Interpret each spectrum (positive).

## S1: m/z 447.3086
VS [>60%]: m/z 429.2999 [C27H41O4+ loss of H2O]
S [25-60%]: m/z 411.2889 [C27H39O3+ loss of 2 H2O],269.1899 [C19H25O+ loss of C8H18O4],179.1065 [C11H15O2+]
M [5-25%]: m/z 393.2776 [C27H37O2+ loss of 3 H2O],333.2421 [C21H33O3+ loss of C6H10O2],287.1994 [C19H27O2+ loss of C8H16O3],271.2060 [C19H27O+ loss of C8H16O4],251.1789,213.1641 [C16H21+]
Result: The ion is C27H43O5+. It comes off at 4.5 min.

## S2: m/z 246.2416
VS [>60%]: m/z 246.2425 [C14H32NO2+ (precursor)],228.2320 [C14H30NO+ loss of H2O]
S [25-60%]: m/z 74.0600 [C3H8NO+ loss of C11H24O]
M [5-25%]: m/z 111.1168 [C8H15+ loss of C6H17NO2],97.1011 [C7H13+ loss of C7H19NO2],88.0756,83.0855 [C6H11+ loss of C8H21NO2],69.0700 [C5H9+ loss of C9H23NO2],62.0602 [C2H8NO+ loss of C12H24O]
W [<5%]: m/z 185.1540
Result: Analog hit: N-(10-hydroxy-10-methylundecyl)acetamide | CC(=O)NCCCCCCCCCC(C)(C)O | [M+H]+ | delta +2.0157 | +H2. That gives C14H31NO2 ([M+H]+). The scaffold is a hypothesis. It comes off at 4.5 min.

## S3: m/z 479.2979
VS [>60%]: m/z 479.2996 [C27H43O7+ (precursor)],301.1788 [C19H25O3+ loss of C8H18O4],199.1478 [C15H19+]
S [25-60%]: m/z 461.2930,319.1904 [C19H27O4+ loss of C8H16O3],283.1683,191.1063 [C12H15O2+],143.0703 [C7H11O3+],133.1014 [C10H13+],85.0648 [C5H9O+]
Result: The ion is C27H43O7+. It comes off at 4.6 min.

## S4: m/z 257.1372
VS [>60%]: m/z 181.0858 [C10H13O3+ loss of C3H8O2],168.0780 [C9H12O3+•]
S [25-60%]: m/z 183.1015 [C10H15O3+ loss of C3H6O2],180.0779 [C10H12O3+•],151.0753 [C9H11O2+ loss of C4H10O3]
M [5-25%]: m/z 209.1169 [C12H17O3+ loss of CH4O2],195.1015 [C11H15O3+ loss of C2H6O2],193.1223 [C12H17O2+ loss of CH2O2 + H2O],121.0647 [C8H9O+ loss of C5H12O4],95.0490 [C6H7O+ loss of C7H14O4]
Result: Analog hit: Guaifenesin | COc1ccccc1OCC(O)CO | [M+H]+ | delta +58.0419 | +C3H6O. Formula C13H20O5, [M+H]+. The scaffold is a hypothesis. It comes off at 4.6 min.

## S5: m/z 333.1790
VS [>60%]: m/z 257.1646 [C16H21N2O+ loss of C2H4O3]
M [5-25%]: m/z 333.1789 [C18H25N2O4+ (precursor)],302.1616,301.1545 [C17H21N2O3+ loss of CH4O]
W [<5%]: m/z 286.1303,260.1515,245.1276,228.1256,162.0913,95.0856
Result: Ion C18H25N2O4+, likely [M+H]+ of C18H24N2O4; structure open. It comes off at 4.6 min.

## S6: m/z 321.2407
VS [>60%]: m/z 303.2314 [C20H31O2+ loss of H2O]
S [25-60%]: m/z 321.2415 [C20H33O3+ (precursor)],285.2209 [C20H29O+ loss of 2 H2O],135.1167 [C10H15+ loss of C10H18O3],109.1010 [C8H13+],95.0855 [C7H11+],81.0699 [C6H9+]
M [5-25%]: m/z 191.1431 [C13H19O+ loss of C7H14O2],173.1324 [C13H17+ loss of C7H16O3],121.1011 [C9H13+]
Result: The ion is C20H33O3+. It comes off at 4.7 min.

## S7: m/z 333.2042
VS [>60%]: m/z 287.1999 [C19H27O2+ loss of CH2O2]
M [5-25%]: m/z 333.2068 [C20H29O4+ (precursor)],269.1902 [C19H25O+ loss of CH2O2 + H2O],241.1944 [C18H25+ loss of C2H4O4],153.0547 [C8H9O3+ loss of C12H20O],95.0854 [C7H11+]
W [<5%]: m/z 159.1175 [C12H15+ loss of C8H14O4],107.0855 [C8H11+],81.0699 [C6H9+],69.0698 [C5H9+]
Result: Ion C20H29O4+, likely [M+H]+ of C20H28O4; structure open. It comes off at 4.7 min.
Structure candidates for C20H28O4 [M+H]+, most likely first: Gibberellin A12, C=C1CC23CC1CCC2C1(C)CCCC(C)(C(=O)O)C1C3C(=O)O 0.08 | pinusolidic acid, C=C1CCC2C(C)(C(=O)O)CCCC2(C)C1CCC1=CCOC1=O 0.07 | CC1CCC2C3(C)CCCC2(OC3=O)C1(C)CCC1=CC(=O)OC1 0.03 | other 0.82

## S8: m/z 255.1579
VS [>60%]: m/z 95.0855 [C7H11+ loss of C7H12O4]
S [25-60%]: m/z 237.1481 [C14H21O3+ loss of H2O],177.1273 [C12H17O+ loss of C2H6O3]
M [5-25%]: m/z 191.1431 [C13H19O+ loss of CH2O2 + H2O],159.1168 [C12H15+ loss of C2H8O4],149.1326 [C11H17+ loss of C3H6O4],125.0598 [C7H9O2+ loss of C7H14O2],123.0804 [C8H11O+ loss of C6H12O3],97.1011 [C7H13+ loss of C7H10O4],81.0699 [C6H9+ loss of C8H14O4]
Result: The ion is C14H23O4+. It comes off at 4.8 min.

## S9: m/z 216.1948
VS [>60%]: m/z 216.1958 [C12H26NO2+ (precursor)],170.1903 [C11H24N+ loss of CH2O2]
S [25-60%]: m/z 193.0763,76.0393 [C2H6NO2+ loss of C10H20]
M [5-25%]: m/z 152.0709,151.9385,133.9272,85.1012 [C6H13+ loss of C6H13NO2],71.0855 [C5H11+ loss of C7H15NO2],57.0702 [C4H9+ loss of C8H17NO2]
Result: Ion C12H26NO2+, likely [M+H]+ of C12H25NO2; structure open. Class: Carboxylic acids and derivatives. It comes off at 4.8 min.
Structure candidates for C12H25NO2 [M+H]+, most likely first: 2-(decylamino)acetic acid, CCCCCCCCCCNCC(=O)O 0.30 | other 0.70

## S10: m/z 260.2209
VS [>60%]: m/z 260.2218 [C14H30NO3+ (precursor)]
S [25-60%]: m/z 116.0706 [C5H10NO2+ loss of C9H20O]
M [5-25%]: m/z 102.0549 [C4H8NO2+ loss of C10H22O]
W [<5%]: m/z 242.2111 [C14H28NO2+ loss of H2O],120.0657,103.0627,85.1011,73.0284,71.0854,57.0702
Result: Ion C14H30NO3+, likely [M+H]+ of C14H29NO3; structure open. It comes off at 4.8 min.

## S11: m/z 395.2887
VS [>60%]: m/z 70.0652 [C4H8N+]
S [25-60%]: m/z 359.2693 [C22H35N2O2+ loss of 2 H2O],330.2422 [C21H32NO2+ loss of CH7NO2],87.0917 [C4H11N2+]
M [5-25%]: m/z 377.2800 [C22H37N2O3+ loss of H2O],377.2294,273.1849,245.1900 [C17H25O+ loss of C5H14N2O3],109.1013 [C8H13+],88.0759 [C4H10NO+]
Result: Ion C22H39N2O4+, likely [M+H]+ of C22H38N2O4; structure open. It comes off at 4.8 min.

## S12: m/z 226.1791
VS [>60%]: m/z 226.1798 [C13H24NO2+ (precursor)],180.1745 [C12H22N+ loss of CH2O2]
S [25-60%]: m/z 163.1480 [C12H19+ loss of CH5NO2],83.0854 [C6H11+ loss of C7H13NO2],81.0698 [C6H9+ loss of C7H15NO2]
M [5-25%]: m/z 181.1585 [C12H21O+ loss of CH3NO],121.1011 [C9H13+ loss of C4H11NO2],107.0854 [C8H11+ loss of C5H13NO2],97.1011 [C7H13+ loss of C6H11NO2],95.0854 [C7H11+ loss of C6H13NO2]
Result: The ion is C13H24NO2+. It comes off at 4.8 min.

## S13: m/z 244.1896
VS [>60%]: m/z 226.1799 [C13H24NO2+ loss of H2O]
S [25-60%]: m/z 180.1746 [C12H22N+ loss of CH2O2 + H2O]
M [5-25%]: m/z 208.1693 [C13H22NO+ loss of 2 H2O],198.1851 [C12H24NO+ loss of CH2O2],181.1586 [C12H21O+ loss of CH5NO2],163.1481 [C12H19+ loss of CH7NO3],95.0854 [C7H11+ loss of C6H15NO3],83.0855 [C6H11+ loss of C7H15NO3],81.0699 [C6H9+ loss of C7H17NO3],74.0600 [C3H8NO+ loss of C10H18O2]
Result: Ion C13H26NO3+, likely [M+H]+ of C13H25NO3; structure open. Class: Fatty Acyls. It comes off at 4.8 min.
Structure candidates for C13H25NO3 [M+H]+, most likely first: 13-amino-13-oxotridecanoic acid, NC(=O)CCCCCCCCCCCC(=O)O (in silico) 0.21 | other 0.79

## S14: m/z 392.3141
VS [>60%]: m/z 374.3049 [C24H40NO2+ loss of H2O],357.2782 [C24H37O2+ loss of H2O + NH3]
M [5-25%]: m/z 261.1848 [C17H25O2+ loss of C7H17NO],247.1691 [C16H23O2+ loss of C8H19NO],221.1533 [C14H21O2+ loss of C10H21NO],215.1793 [C16H23+ loss of C8H19NO3],161.1325 [C12H17+],149.1325 [C11H17+],147.1168 [C11H15+],135.1168 [C10H15+]
Result: The ion is C24H42NO3+. Class: Steroids and steroid derivatives. It comes off at 4.9 min.

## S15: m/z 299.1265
VS [>60%]: m/z 133.0647 [C9H9O+ loss of C9H10O3],107.0491 [C7H7O+ (*Cc1cccc(O)c1)]
M [5-25%]: m/z 281.1165 [C18H17O3+ loss of H2O],263.1064 [C18H15O2+ loss of 2 H2O],245.0959 [C18H13O+ loss of 3 H2O],235.1110 [C17H15O+ loss of CH2O2 + H2O],159.0805 [C11H11O+ loss of C7H8O3],149.0595 [C9H9O2+ loss of C9H10O2],145.0648 [C10H9O+ loss of C8H10O3]
W [<5%]: m/z 121.0648 [C8H9O+ loss of C10H10O3]
Result: Level 2: Enterolactone | C18H18O4 | [M+H]+ | O=C1OCC(Cc2cccc(O)c2)C1Cc1cccc(O)c1. Class: Furanoid lignans. It comes off at 4.9 min.

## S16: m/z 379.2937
VS [>60%]: m/z 361.2842 [C22H37N2O2+ loss of H2O],344.2580 [C22H34NO2+ loss of H2O + NH3],72.0808 [C4H10N+]
S [25-60%]: m/z 273.1845,245.1897 [C17H25O+ loss of C5H14N2O2]
M [5-25%]: m/z 290.2107 [C18H28NO2+ loss of C4H11NO],255.1739,227.1791,175.0755 [C11H11O2+],147.0802 [C10H11O+]
Result: Ion C22H39N2O3+, likely [M+H]+ of C22H38N2O3; structure open. It comes off at 4.9 min.

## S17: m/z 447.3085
VS [>60%]: m/z 287.2001 [C19H27O2+ loss of C8H16O3],269.1896 [C19H25O+ loss of C8H18O4]
S [25-60%]: m/z 251.1792
M [5-25%]: m/z 429.3000 [C27H41O4+ loss of H2O],411.2901 [C27H39O3+ loss of 2 H2O],393.2778 [C27H37O2+ loss of 3 H2O],85.0648 [C5H9O+]
W [<5%]: m/z 271.2059 [C19H27O+ loss of C8H16O4],165.0910,113.0596 [C6H9O2+]
Result: Ion C27H43O5+, likely [M+H]+ of C27H42O5; structure open. Class: Steroids and steroid derivatives. It comes off at 4.9 min.

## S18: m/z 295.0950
VS [>60%]: m/z 253.0856 [C16H13O3+ loss of C2H2O]
S [25-60%]: m/z 281.0553
M [5-25%]: m/z 295.0965 [C18H15O4+ (precursor)],267.1013 [C17H15O3+ loss of CO],266.0683,249.0658
W [<5%]: m/z 277.0865,267.0715,107.0854,95.0855
Result: The ion is C18H15O4+. It comes off at 4.9 min.

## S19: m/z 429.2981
VS [>60%]: m/z 269.1896 [C19H25O+ loss of C8H16O3]
S [25-60%]: m/z 251.1794 [C19H23+ loss of C8H18O4]
M [5-25%]: m/z 411.2895 [C27H39O3+ loss of H2O],393.2792 [C27H37O2+ loss of 2 H2O],287.2003 [C19H27O2+ loss of C8H14O2],233.1533 [C15H21O2+ loss of C12H20O2],159.1173 [C12H15+],147.1165 [C11H15+],113.0597 [C6H9O2+],85.0647 [C5H9O+]
Result: The ion is C27H41O4+. Class: Steroids and steroid derivatives. It comes off at 4.9 min.

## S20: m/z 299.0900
VS [>60%]: m/z 299.0905 [C17H15O5+ (precursor)],107.0491 [C7H7O+ loss of C10H8O4]
S [25-60%]: m/z 193.0495 [C10H9O4+ loss of C7H6O]
M [5-25%]: m/z 253.0851 [C16H13O3+ loss of CH2O2]
W [<5%]: m/z 281.1161,234.0400,203.0697,162.0543,150.0911,95.0854
Result: The ion is C17H15O5+. Class: Benzopyrans. It comes off at 5.0 min.

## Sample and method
Sample origin: Ovis aries
Instrument: Q Exactive
Method: LC-MS/MS, Q Exactive, DDA
Extract: 50% methanol
Material: feces
Project: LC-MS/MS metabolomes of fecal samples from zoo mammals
Tags: Feces
Accession: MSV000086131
